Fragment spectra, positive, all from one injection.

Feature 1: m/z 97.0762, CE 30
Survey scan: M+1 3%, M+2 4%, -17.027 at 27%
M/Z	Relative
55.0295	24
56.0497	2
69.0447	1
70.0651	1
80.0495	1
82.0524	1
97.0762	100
C5H9N2+; most likely C5H8N2 as [M+H]+. No structure assigned. (p = 0.95). Eluted at 71 s.
Peak formulas, by exact mass: 97.0762 precursor | 80.0495 C5H6N+ loss of NH3 | 69.0447 C3H5N2+ loss of C2H4 | 56.0497 C3H6N+ loss of C2H3N | 55.0295 C2H3N2+ loss of C3H6
Chance of each structure for C5H8N2 [M+H]+: Pyrrolidine-1-carbonitrile, N#CN1CCCC1 0.39 | 3-methylazetidine-1-carbonitrile, CC1CN(C#N)C1 0.12 | other 0.49

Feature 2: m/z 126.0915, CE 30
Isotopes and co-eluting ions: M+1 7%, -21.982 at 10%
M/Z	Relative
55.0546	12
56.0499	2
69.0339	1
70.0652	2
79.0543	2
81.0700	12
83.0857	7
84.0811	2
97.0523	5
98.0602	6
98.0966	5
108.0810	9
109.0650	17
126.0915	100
Ion formula C7H12NO+; adduct and structure open. (p = 1.00). Eluted at 71 s.
Peak formulas, by exact mass: 126.0915 precursor | 109.0650 C7H9O+ loss of NH3 | 108.0810 C7H10N+ loss of H2O | 98.0966 C6H12N+ loss of CO | 98.0602 C5H8NO+ loss of C2H4 | 84.0811 C5H10N+ loss of C2H2O | 83.0857 C6H11+ loss of HNCO | 81.0700 C6H9+ loss of CH3NO | 79.0543 C6H7+ loss of CH5NO | 70.0652 C4H8N+ loss of C3H4O | 69.0339 C4H5O+ loss of C3H7N | 56.0499 C3H6N+ loss of C4H6O | 55.0546 C4H7+ loss of C3H5NO

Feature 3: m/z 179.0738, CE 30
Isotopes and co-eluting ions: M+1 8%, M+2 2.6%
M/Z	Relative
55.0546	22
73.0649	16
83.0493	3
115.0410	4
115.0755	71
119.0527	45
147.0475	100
C7H15O3S+; most likely C7H14O3S as [M+H]+. No structure assigned. (p = 0.99). Eluted at 72 s.
Peak formulas, by exact mass: 147.0475 C6H11O2S+ loss of CH4O | 119.0527 C5H11OS+ loss of C2H4O2 | 115.0755 C6H11O2+ loss of CH4OS | 73.0649 C4H9O+ | 55.0546 C4H7+
Chance of each structure for C7H14O3S [M+H]+: methyl 5-methylsulfinylpentanoate, COC(=O)CCCCS(C)=O 0.43 | other 0.57

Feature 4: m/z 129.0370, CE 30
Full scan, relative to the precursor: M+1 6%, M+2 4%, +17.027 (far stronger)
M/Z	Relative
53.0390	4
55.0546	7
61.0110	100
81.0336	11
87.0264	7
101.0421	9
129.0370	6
Ion formula C6H9OS+; adduct and structure open. (p = 0.99). Eluted at 73 s.
Peak formulas, by exact mass: 129.0370 precursor | 101.0421 C5H9S+ loss of CO | 87.0264 C4H7S+ loss of C2H2O | 81.0336 C5H5O+ loss of CH4S | 61.0110 C2H5S+ loss of C4H4O | 55.0546 C4H7+ loss of C2H2OS | 53.0390 C4H5+ loss of C2H4OS

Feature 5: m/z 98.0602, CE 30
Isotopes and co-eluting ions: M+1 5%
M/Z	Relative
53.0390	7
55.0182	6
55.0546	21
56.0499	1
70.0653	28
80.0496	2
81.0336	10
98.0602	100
Ion formula C5H8NO+; adduct and structure open. Possibly formed in the source. (p = 1.00). Eluted at 73 s.
Peak formulas, by exact mass: 98.0602 precursor | 81.0336 C5H5O+ loss of NH3 | 80.0496 C5H6N+ loss of H2O | 70.0653 C4H8N+ loss of CO | 55.0546 C4H7+ loss of HNCO | 55.0182 C3H3O+ loss of C2H5N | 53.0390 C4H5+ loss of CH3NO

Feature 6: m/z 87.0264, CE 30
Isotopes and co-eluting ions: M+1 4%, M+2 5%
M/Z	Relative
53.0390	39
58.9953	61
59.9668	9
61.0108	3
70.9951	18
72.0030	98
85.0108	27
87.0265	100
Ion formula C4H7S+; adduct and structure open. Possibly formed in the source. (p = 0.99). Eluted at 73 s.
Peak formulas, by exact mass: 87.0265 precursor | 70.9951 C3H3S+ loss of CH4 | 58.9953 C2H3S+ loss of C2H4 | 53.0390 C4H5+ loss of H2S

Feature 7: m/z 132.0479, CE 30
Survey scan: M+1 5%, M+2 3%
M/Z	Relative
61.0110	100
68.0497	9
Ion formula C5H10NOS+; adduct and structure open. Possibly formed in the source. (p = 1.00). Eluted at 73 s.
Peak formulas, by exact mass: 68.0497 C4H6N+ loss of CH4OS | 61.0110 C2H5S+ loss of C3H5NO

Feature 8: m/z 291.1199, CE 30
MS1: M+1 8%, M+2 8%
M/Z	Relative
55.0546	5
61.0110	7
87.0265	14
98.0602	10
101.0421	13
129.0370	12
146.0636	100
Ion formula C12H23N2O2S2+; adduct and structure open. (p = 0.97). Eluted at 73 s.
Peak formulas, by exact mass: 146.0636 C6H12NOS+ | 129.0370 C6H9OS+ | 101.0421 C5H9S+ | 98.0602 C5H8NO+ | 87.0265 C4H7S+ | 61.0110 C2H5S+ | 55.0546 C4H7+

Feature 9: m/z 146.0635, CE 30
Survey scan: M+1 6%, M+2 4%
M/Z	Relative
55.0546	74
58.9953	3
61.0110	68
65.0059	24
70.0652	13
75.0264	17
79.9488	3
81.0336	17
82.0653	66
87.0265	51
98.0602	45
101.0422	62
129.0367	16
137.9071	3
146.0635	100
Ion formula C6H12NOS+; adduct and structure open. Class: Sulfoxides. (p = 1.00). Eluted at 74 s.
Peak formulas, by exact mass: 146.0635 precursor | 129.0367 C6H9OS+ loss of NH3 | 101.0422 C5H9S+ loss of CH3NO | 98.0602 C5H8NO+ loss of CH4S | 87.0265 C4H7S+ loss of C2H5NO | 82.0653 C5H8N+ loss of CH4OS | 81.0336 C5H5O+ loss of CH7NS | 75.0264 C3H7S+ loss of C3H5NO | 70.0652 C4H8N+ loss of C2H4OS | 65.0059 CH5OS+ loss of C5H7N | 61.0110 C2H5S+ loss of C4H7NO | 58.9953 C2H3S+ loss of C4H9NO | 55.0546 C4H7+ loss of C2H5NOS

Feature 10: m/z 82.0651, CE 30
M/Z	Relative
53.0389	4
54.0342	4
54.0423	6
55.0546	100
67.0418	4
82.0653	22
Ion formula C5H8N+; adduct and structure open. Class: Organonitrogen compounds. Possibly formed in the source. (p = 1.00). Eluted at 75 s.
Peak formulas, by exact mass: 82.0653 precursor | 55.0546 C4H7+ loss of HCN | 54.0342 C3H4N+ loss of C2H4 | 53.0389 C4H5+ loss of CH3N

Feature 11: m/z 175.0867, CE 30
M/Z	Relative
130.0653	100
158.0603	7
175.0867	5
C10H11N2O+; most likely C10H10N2O as [M+H]+. No structure assigned. Class: Indoles and derivatives. (p = 0.99). Eluted at 75 s.
Peak formulas, by exact mass: 175.0867 precursor | 158.0603 C10H8NO+ loss of NH3 | 130.0653 C9H8N+ loss of CH3NO
Chance of each structure for C10H10N2O [M+H]+: indole-3-acetamide, NC(=O)Cc1c[nH]c2ccccc12 0.30 | other 0.70

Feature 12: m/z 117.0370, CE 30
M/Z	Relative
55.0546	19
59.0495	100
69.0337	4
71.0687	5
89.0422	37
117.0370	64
Ion formula C5H9OS+; adduct and structure open. (p = 0.99). Eluted at 75 s.
Peak formulas, by exact mass: 117.0370 precursor | 89.0422 C4H9S+ loss of CO | 59.0495 C3H7O+ loss of C2H2S | 55.0546 C4H7+ loss of CH2OS
Chance of each structure for C5H8OS [M+H]+: CSC=C(C)C=O (in silico) 0.11 | 2-methylsulfanylbut-2-enal, CC=C(C=O)SC 0.06 | S-methyl 2-methylprop-2-enethioate, C=C(C)C(=O)SC 0.04 | C=C(SC)C(C)=O (in silico) 0.03 | other 0.76

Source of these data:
Organism or sample type: Arabidopsis thaliana
Instrument: Thermo Q Exactive HF hybrid Orbitrap
Method: HILIC amide, positive mode
Material: plant tissue
Data set: Arabidopsis Nit1 knockout metabolomics
Accession: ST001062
